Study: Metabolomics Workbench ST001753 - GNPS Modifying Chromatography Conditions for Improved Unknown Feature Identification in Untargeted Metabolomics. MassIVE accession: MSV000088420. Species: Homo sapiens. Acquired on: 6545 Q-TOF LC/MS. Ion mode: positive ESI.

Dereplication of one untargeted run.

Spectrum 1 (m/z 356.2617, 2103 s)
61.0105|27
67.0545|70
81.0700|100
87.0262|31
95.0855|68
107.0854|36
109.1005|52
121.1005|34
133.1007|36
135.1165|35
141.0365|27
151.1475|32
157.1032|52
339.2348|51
Formula C20H37NO2S ([M+H]+), rings plus double bonds: 3. No structure assigned.
Peak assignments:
- 61.0105 C2H5S+
- 67.0545 C5H7+
- 81.0700 C6H9+
- 87.0262 C4H7S+
- 95.0855 C7H11+
- 107.0854 C8H11+
- 109.1005 C8H13+
- 121.1005 C9H13+
- 133.1007 C10H13+
- 135.1165 C10H15+
- 141.0365 C7H9OS+
- 151.1475 C11H19+
- 339.2348 C20H35O2S+ (NH3 lost)

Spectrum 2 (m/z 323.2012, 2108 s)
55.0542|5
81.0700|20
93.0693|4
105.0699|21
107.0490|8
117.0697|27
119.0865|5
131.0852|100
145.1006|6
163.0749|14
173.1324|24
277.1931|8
The ion is C22H27O2+. Confidence 0.99.
Peak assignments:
- 55.0542 C4H7+
- 81.0700 C6H9+
- 105.0699 C8H9+
- 107.0490 C7H7O+
- 117.0697 C9H9+
- 131.0852 C10H11+ (C12H16O2 lost)
- 145.1006 C11H13+ (C11H14O2 lost)
- 163.0749 C10H11O2+ (C12H16 lost)
- 173.1324 C13H17+ (C9H10O2 lost)
- 277.1931 C21H25+ (CH2O2 lost)

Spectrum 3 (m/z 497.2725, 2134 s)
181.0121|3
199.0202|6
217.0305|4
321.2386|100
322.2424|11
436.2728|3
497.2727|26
Ion C24H42NaO9+, likely [M+Na]+ of C24H42O9; structure open. Confidence 0.94.
Peak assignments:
- 199.0202 C6H8NaO6+
- 321.2386 C18H34NaO3+ (C6H8O6 lost)
- 497.2727 precursor

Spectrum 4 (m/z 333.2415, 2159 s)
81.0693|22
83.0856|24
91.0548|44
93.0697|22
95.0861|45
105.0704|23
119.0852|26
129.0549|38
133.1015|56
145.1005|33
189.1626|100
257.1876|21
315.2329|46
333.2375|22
The ion is C21H33O3+. Confidence 0.99.
Peak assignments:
- 81.0693 C6H9+
- 83.0856 C6H11+
- 91.0548 C7H7+
- 93.0697 C7H9+
- 95.0861 C7H11+
- 105.0704 C8H9+
- 119.0852 C9H11+
- 129.0549 C6H9O3+
- 133.1015 C10H13+
- 145.1005 C11H13+ (C10H20O3 lost)
- 189.1626 C14H21+ (C7H12O3 lost)

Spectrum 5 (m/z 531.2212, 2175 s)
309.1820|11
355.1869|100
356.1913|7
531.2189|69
Ion C26H36NaO10+, likely [M+Na]+ of C26H36O10; structure open. Confidence 0.98.
Peak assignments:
- 309.1820 C19H26NaO2+
- 355.1869 C20H28NaO4+ (C6H8O6 lost)
- 531.2189 precursor

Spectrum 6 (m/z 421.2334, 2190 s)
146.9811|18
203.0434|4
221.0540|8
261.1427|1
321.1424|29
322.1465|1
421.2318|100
Ion C18H39NaO7P+, likely [M+Na]+ of C18H39O7P; structure open. Likely class: Organic phosphoric acids and derivatives. Confidence 1.00.
Peak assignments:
- 146.9811 C2H5NaO4P+
- 203.0434 C6H13NaO4P+
- 221.0540 C6H15NaO5P+
- 321.1424 C12H27NaO6P+ (C6H12O lost)
- 421.2318 precursor
Chance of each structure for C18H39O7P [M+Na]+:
- Tri(butoxyethyl)phosphate, CCCCOCCOP(=O)(OCCOCCCC)OCCOCCCC 17%
- other 83%

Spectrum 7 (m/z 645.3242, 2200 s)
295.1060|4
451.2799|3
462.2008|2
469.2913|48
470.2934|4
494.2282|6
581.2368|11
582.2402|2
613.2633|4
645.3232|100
Ion C33H50NaO11+, likely [M+Na]+ of C33H50O11; structure open. Likely class: Steroids and steroid derivatives. Confidence 0.95.
Peak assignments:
- 451.2799 C27H40NaO4+ (C6H10O7 lost)
- 469.2913 C27H42NaO5+ (C6H8O6 lost)
- 645.3232 precursor

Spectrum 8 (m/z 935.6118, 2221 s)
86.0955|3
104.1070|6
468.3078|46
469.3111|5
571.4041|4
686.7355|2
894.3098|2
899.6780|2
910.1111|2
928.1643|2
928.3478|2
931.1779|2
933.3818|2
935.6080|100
The ion is C44H93N2O14P2+. Likely class: Glycerophospholipids. Confidence 0.98.
Peak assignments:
- 86.0955 C5H12N+
- 104.1070 C5H14NO+
- 935.6080 precursor

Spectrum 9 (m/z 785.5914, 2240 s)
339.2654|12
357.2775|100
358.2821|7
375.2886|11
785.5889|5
The ion is C48H81O8+. Likely class: Steroids and steroid derivatives. Confidence 0.99.
Peak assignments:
- 357.2775 C24H37O2+
- 375.2886 C24H39O3+
- 785.5889 precursor
Chance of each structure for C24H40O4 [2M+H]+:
- Deoxycholic acid, CC(CCC(=O)O)C1CCC2C3CCC4CC(O)CCC4(C)C3CC(O)C12C 30%
- other 70%

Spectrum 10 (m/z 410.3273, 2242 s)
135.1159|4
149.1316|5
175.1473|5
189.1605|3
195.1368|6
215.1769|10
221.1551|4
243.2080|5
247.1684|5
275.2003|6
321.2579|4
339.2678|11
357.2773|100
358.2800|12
Tentative: Deoxycholic acid (C24H40O4, [M+NH4]+), O=C(O)CCC(C)C1CCC2C3CCC4CC(O)CCC4(C)C3CC(O)C12C, or a close isomer. Alternative with the same formula: ChenoDeoxyCholic acid (CC(CCC(=O)O)C1CCC2C3C(O)CC4CC(O)CCC4(C)C3CCC12C). Compound class: Lipids and lipid-like molecules > Steroids and steroid derivatives.
Peak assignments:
- 135.1159 C10H15+
- 149.1316 C11H17+
- 175.1473 C13H19+
- 195.1368 C12H19O2+
- 321.2579 C24H33+ (H11NO4 lost)
- 339.2678 C24H35O+ (H9NO3 lost)
- 357.2773 C24H37O2+ (2 H2O + NH3 lost)

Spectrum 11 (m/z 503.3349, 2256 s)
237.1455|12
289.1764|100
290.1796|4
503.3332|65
Ion C28H48NaO6+, likely [M+Na]+ of C28H48O6; structure open. Confidence 0.99.
Peak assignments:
- 237.1455 C12H22NaO3+
- 289.1764 C16H26NaO3+
- 503.3332 precursor

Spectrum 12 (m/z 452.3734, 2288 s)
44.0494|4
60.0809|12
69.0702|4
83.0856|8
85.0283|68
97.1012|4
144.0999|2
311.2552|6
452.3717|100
acylcarnitine; CAR 20:2; C27H49NO4; [M+H]+.
Peak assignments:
- 44.0494 C2H6N+
- 60.0809 C3H10N+
- 69.0702 C5H9+
- 83.0856 C6H11+
- 85.0283 C4H5O2+
- 97.1012 C7H13+
- 452.3717 precursor
